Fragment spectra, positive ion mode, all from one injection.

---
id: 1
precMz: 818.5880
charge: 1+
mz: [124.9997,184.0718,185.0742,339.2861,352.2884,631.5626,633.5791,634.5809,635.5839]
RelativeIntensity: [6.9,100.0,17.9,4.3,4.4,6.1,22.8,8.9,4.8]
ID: C44H85NO10P+; most likely C44H84NO10P as [M+H]+. No structure assigned. Class: Glycerophospholipids. RT 11.0 min.
Peak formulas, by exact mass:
- 633.5791: C41H77O4+ (loss of C3H8NO6P)
- 631.5626: C41H75O4+ (loss of C3H10NO6P)
- 339.2861: C21H39O3+
- 184.0718: C5H15NO4P+
- 124.9997: C2H6O4P+

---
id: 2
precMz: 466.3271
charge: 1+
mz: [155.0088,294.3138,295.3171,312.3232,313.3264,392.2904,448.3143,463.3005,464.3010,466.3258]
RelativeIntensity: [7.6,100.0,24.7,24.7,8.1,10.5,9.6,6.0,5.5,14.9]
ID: Composition C23H49NO6P+; not identified further. Class: Glycerophospholipids. RT 7.0 min.
Peak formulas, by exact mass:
- 466.3258: precursor
- 448.3143: C23H47NO5P+ (loss of H2O)
- 392.2904: C20H43NO4P+ (loss of C3H6O2)
- 312.3232: C20H42NO+ (loss of C3H7O5P)
- 294.3138: C20H40N+ (loss of C3H9O6P)
- 155.0088: C3H8O5P+

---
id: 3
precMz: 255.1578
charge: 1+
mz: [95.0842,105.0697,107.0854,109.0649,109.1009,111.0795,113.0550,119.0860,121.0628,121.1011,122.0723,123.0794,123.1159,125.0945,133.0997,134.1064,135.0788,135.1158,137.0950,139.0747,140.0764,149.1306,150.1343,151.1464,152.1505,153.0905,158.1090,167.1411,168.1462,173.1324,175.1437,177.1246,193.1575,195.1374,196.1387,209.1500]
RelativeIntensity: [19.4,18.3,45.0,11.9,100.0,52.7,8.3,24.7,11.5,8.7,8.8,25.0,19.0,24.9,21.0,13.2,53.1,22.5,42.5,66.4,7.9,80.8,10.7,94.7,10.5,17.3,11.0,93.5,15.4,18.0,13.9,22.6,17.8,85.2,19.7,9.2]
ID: Composition C14H23O4+; not identified further. RT 4.0 min.
Peak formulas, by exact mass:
- 195.1374: C12H19O2+ (loss of C2H4O2)
- 193.1575: C13H21O+ (loss of CH2O3)
- 173.1324: C13H17+ (loss of CH6O4)
- 158.1090: C12H14+•
- 153.0905: C9H13O2+ (loss of C5H10O2)
- 151.1464: C11H19+ (loss of C3H4O4)
- 139.0747: C8H11O2+ (loss of C6H12O2)
- 137.0950: C9H13O+ (loss of C5H10O3)
- 135.1158: C10H15+ (loss of C4H8O4)
- 135.0788: C9H11O+ (loss of C5H12O3)
- 133.0997: C10H13+ (loss of C4H10O4)
- 125.0945: C8H13O+ (loss of C6H10O3)
- 123.1159: C9H15+ (loss of C5H8O4)
- 123.0794: C8H11O+ (loss of C6H12O3)
- 121.1011: C9H13+ (loss of C5H10O4)
- 111.0795: C7H11O+ (loss of C7H12O3)
- 109.1009: C8H13+ (loss of C6H10O4)
- 109.0649: C7H9O+ (loss of C7H14O3)
- 107.0854: C8H11+ (loss of C6H12O4)
- 105.0697: C8H9+ (loss of C6H14O4)
- 95.0842: C7H11+ (loss of C7H12O4)

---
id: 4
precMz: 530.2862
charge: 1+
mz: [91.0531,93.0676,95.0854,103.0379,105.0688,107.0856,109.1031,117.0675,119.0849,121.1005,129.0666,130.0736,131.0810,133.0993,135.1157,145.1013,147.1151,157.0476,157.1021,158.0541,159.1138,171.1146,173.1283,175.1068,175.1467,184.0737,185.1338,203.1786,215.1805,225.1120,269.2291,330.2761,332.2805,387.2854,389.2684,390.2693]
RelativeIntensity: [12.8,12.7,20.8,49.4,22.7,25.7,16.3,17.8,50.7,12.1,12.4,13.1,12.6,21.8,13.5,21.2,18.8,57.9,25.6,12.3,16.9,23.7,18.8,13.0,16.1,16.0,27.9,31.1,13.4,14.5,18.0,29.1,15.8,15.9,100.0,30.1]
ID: Composition C26H45NO8P+; not identified further. Class: Glycerophospholipids. RT 6.1 min.
Peak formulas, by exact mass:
- 389.2684: C24H37O4+ (loss of C2H8NO4P)
- 387.2854: C25H39O3+ (loss of CH6NO5P)
- 330.2761: C22H36NO+
- 225.1120: C12H17O4+
- 203.1786: C15H23+
- 184.0737: C12H10NO+
- 175.1467: C13H19+
- 147.1151: C11H15+
- 145.1013: C11H13+
- 135.1157: C10H15+
- 121.1005: C9H13+
- 119.0849: C9H11+
- 107.0856: C8H11+
- 105.0688: C8H9+
- 103.0379: C4H7O3+
- 95.0854: C7H11+
- 91.0531: C7H7+

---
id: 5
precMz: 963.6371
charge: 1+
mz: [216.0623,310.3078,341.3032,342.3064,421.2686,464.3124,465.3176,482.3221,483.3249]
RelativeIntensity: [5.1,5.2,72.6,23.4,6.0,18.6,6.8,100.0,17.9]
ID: Composition C46H97N2O14P2+; not identified further. Class: Glycerophospholipids. RT 6.7 min.
Peak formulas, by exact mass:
- 341.3032: C21H41O3+
- 310.3078: C20H40NO+
- 216.0623: C5H15NO6P+

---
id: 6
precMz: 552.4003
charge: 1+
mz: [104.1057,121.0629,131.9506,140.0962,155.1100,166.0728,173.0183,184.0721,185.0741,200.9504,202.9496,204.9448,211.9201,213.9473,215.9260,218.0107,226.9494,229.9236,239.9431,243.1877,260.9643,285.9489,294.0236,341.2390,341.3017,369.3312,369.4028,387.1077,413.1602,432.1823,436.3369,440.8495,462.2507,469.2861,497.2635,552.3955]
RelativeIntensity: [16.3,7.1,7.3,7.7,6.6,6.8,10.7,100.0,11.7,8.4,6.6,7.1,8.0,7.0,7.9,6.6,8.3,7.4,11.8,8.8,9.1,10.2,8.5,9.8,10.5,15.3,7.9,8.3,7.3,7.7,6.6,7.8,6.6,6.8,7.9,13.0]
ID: LPC 20:0, C28H58NO7P, [M+H]+; lysophosphatidylcholine by its class-specific fragments. RT 7.8 min.
Peak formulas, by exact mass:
- 552.3955: precursor
- 341.3017: C21H41O3+
- 184.0721: C5H15NO4P+
- 104.1057: C5H14NO+

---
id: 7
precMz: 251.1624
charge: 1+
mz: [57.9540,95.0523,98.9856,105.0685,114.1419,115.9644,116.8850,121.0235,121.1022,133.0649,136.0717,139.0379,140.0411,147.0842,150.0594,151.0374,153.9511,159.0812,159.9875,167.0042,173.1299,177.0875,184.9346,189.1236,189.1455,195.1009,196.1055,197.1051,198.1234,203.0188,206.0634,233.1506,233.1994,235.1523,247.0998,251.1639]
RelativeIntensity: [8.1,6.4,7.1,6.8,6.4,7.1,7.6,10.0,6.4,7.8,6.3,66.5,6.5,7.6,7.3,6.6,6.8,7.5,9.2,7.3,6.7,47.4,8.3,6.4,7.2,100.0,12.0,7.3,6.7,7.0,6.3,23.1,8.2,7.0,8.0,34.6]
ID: Composition C15H23O3+; not identified further. RT 5.1 min.
Peak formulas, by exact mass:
- 251.1639: precursor
- 195.1009: C11H15O3+ (loss of C4H8)
- 151.0374: C8H7O3+ (loss of C7H16)
- 139.0379: C7H7O3+ (loss of C8H16)
- 133.0649: C9H9O+ (loss of C6H14O2)
- 105.0685: C8H9+ (loss of C7H14O3)
Structure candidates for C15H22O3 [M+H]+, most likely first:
- Octylparaben, CCCCCCCCOC(=O)c1ccc(O)cc1: 0.07
- butyl 4-(2-methylpropoxy)benzoate, CCCCOC(=O)c1ccc(OCC(C)C)cc1: 0.04
- 2-Ethylhexyl salicylate, CCCCC(CC)COC(=O)c1ccccc1O: 0.04
- other: 0.85

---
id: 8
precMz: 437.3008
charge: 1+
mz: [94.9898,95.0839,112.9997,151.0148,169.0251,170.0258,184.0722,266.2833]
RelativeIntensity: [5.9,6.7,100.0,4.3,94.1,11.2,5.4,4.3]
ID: Composition C27H42NaO3+; not identified further. This ion alone may not settle the call. RT 8.3 min.
Peak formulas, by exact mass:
- 169.0251: C9H6NaO2+

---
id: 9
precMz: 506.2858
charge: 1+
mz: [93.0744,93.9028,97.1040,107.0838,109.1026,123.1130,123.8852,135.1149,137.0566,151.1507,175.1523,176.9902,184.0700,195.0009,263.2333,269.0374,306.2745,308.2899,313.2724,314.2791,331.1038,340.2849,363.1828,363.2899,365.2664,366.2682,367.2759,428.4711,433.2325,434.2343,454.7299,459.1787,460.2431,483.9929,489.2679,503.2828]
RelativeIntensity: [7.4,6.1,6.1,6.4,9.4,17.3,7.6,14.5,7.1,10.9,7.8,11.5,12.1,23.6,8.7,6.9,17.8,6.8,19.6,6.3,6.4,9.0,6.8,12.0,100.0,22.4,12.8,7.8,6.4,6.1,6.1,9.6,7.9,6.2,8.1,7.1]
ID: Composition C24H45NO8P+; not identified further. Class: Glycerophospholipids. RT 6.0 min.
Peak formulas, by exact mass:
- 460.2431: C22H39NO7P+ (loss of C2H6O)
- 433.2325: C21H38O7P+ (loss of C3H7NO)
- 365.2664: C22H37O4+ (loss of C2H8NO4P)
- 340.2849: C20H38NO3+ (loss of C4H7O5P)
- 313.2724: C19H37O3+ (loss of C5H8NO5P)

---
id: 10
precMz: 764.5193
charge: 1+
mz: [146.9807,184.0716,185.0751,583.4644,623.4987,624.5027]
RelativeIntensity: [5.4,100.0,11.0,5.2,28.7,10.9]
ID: Composition C43H75NO8P+; not identified further. Class: Glycerophospholipids. RT 11.8 min.
Peak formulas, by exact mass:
- 184.0716: C5H15NO4P+

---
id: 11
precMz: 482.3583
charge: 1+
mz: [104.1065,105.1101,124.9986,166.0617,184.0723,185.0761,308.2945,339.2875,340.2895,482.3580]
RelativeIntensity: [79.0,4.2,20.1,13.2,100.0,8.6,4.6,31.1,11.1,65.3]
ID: C24H52NO6P, [M+H]+: LPC O-16:0 or an isomer (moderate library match). Branching and the place of the chain on the backbone are not determined. Belongs to ether lysophosphatidylcholine. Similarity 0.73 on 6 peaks. RT 6.1 min.
Peak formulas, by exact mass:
- 482.3580: precursor
- 184.0723: C5H15NO4P+
- 166.0617: C5H13NO3P+
- 124.9986: C2H6O4P+
- 104.1065: C5H14NO+

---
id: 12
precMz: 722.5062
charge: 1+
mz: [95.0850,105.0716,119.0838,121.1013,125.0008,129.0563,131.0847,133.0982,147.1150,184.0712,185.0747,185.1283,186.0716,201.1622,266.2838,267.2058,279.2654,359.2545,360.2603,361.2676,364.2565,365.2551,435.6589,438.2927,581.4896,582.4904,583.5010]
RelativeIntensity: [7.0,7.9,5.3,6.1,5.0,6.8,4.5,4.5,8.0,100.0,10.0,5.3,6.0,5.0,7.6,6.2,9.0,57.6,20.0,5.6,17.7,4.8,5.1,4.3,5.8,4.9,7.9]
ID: Composition C41H73NO7P+; not identified further. Class: Glycerophospholipids. RT 11.7 min.
Peak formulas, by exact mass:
- 581.4896: C39H65O3+ (loss of C2H8NO4P)
- 359.2545: C23H35O3+
- 279.2654: C19H35O+
- 267.2058: C13H32O3P+
- 266.2838: C18H36N+
- 201.1622: C15H21+
- 184.0712: C5H15NO4P+
- 131.0847: C10H11+
- 121.1013: C9H13+
- 95.0850: C7H11+

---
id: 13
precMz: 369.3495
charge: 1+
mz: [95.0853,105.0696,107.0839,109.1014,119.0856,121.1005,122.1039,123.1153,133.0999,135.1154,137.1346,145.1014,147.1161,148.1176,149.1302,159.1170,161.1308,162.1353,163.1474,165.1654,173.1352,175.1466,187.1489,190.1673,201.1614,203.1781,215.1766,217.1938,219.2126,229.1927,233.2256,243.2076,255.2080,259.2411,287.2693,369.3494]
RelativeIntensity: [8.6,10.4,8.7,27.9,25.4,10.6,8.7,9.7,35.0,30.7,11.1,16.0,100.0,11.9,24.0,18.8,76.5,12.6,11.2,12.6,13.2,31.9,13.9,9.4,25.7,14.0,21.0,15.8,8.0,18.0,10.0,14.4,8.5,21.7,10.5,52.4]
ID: Composition C27H45+; not identified further. Class: Steroids and steroid derivatives. RT 12.1 min.
Peak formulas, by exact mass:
- 369.3494: precursor
- 259.2411: C19H31+ (loss of C8H14)
- 255.2080: C19H27+ (loss of C8H18)
- 233.2256: C17H29+ (loss of C10H16)
- 229.1927: C17H25+ (loss of C10H20)
- 217.1938: C16H25+ (loss of C11H20)
- 203.1781: C15H23+ (loss of C12H22)
- 175.1466: C13H19+ (loss of C14H26)
- 163.1474: C12H19+
- 161.1308: C12H17+
- 147.1161: C11H15+
- 135.1154: C10H15+
- 133.0999: C10H13+
- 123.1153: C9H15+
- 121.1005: C9H13+
- 119.0856: C9H11+
- 109.1014: C8H13+
- 105.0696: C8H9+
- 95.0853: C7H11+

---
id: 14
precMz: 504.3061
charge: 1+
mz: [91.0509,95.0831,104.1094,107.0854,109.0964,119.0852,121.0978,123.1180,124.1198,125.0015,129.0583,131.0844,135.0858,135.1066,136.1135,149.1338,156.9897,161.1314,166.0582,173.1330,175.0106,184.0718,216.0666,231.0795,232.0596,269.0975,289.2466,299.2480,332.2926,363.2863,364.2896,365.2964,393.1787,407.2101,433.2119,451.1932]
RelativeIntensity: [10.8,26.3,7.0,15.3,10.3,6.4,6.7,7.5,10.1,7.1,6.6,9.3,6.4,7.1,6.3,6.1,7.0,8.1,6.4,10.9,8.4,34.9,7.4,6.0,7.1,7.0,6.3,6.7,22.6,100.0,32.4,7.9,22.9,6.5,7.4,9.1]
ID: Composition C25H47NO7P+; not identified further. Class: Glycerophospholipids. RT 5.9 min.
Peak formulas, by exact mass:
- 363.2863: C23H39O3+ (loss of C2H8NO4P)
- 332.2926: C22H38NO+ (loss of C3H9O6P)
- 232.0596: C12H10NO4+
- 231.0795: C17H11O+
- 184.0718: C5H15NO4P+
- 161.1314: C12H17+
- 156.9897: C2H6O6P+
- 131.0844: C10H11+
- 119.0852: C9H11+
- 107.0854: C8H11+

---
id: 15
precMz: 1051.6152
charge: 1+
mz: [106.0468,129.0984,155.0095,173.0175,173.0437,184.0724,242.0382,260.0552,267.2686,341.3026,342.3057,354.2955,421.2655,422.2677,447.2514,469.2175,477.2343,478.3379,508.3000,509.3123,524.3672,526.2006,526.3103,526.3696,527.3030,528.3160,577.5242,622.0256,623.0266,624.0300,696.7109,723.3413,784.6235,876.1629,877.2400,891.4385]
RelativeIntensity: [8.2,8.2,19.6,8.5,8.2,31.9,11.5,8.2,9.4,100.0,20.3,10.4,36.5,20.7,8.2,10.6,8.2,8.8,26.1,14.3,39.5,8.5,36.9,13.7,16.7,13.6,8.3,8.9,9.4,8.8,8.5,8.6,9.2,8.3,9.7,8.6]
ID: Composition C48H97N2O18P2+; not identified further. Class: Glycerophospholipids. RT 6.6 min.
Peak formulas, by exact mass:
- 784.6235: C45H86NO9+
- 422.2677: C27H36NO3+
- 341.3026: C21H41O3+
- 260.0552: C13H10NO5+
- 184.0724: C5H15NO4P+
- 173.0437: C7H9O5+
- 173.0175: C5H5N2O5+
- 155.0095: C3H8O5P+

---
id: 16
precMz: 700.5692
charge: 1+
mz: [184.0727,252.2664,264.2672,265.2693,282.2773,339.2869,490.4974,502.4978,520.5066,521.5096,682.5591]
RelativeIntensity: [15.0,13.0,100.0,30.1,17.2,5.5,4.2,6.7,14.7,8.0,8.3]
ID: Level 3: HexCer 18:1;O2/16:0 | C40H77NO8 | [M+H]+. RT 11.4 min.
Peak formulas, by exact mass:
- 682.5591: C40H76NO7+ (loss of H2O)
- 520.5066: C34H66NO2+ (loss of C6H12O6)
- 502.4978: C34H64NO+ (loss of C6H14O7)
- 490.4974: C33H64NO+
- 339.2869: C21H39O3+
- 282.2773: C18H36NO+
- 264.2672: C18H34N+
- 252.2664: C17H34N+

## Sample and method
Source: Homo sapiens
MS platform: maXis
Sample: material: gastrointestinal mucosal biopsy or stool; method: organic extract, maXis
Data set: Human dataset
Tags: Human, Gastrointestinal tract
Accession: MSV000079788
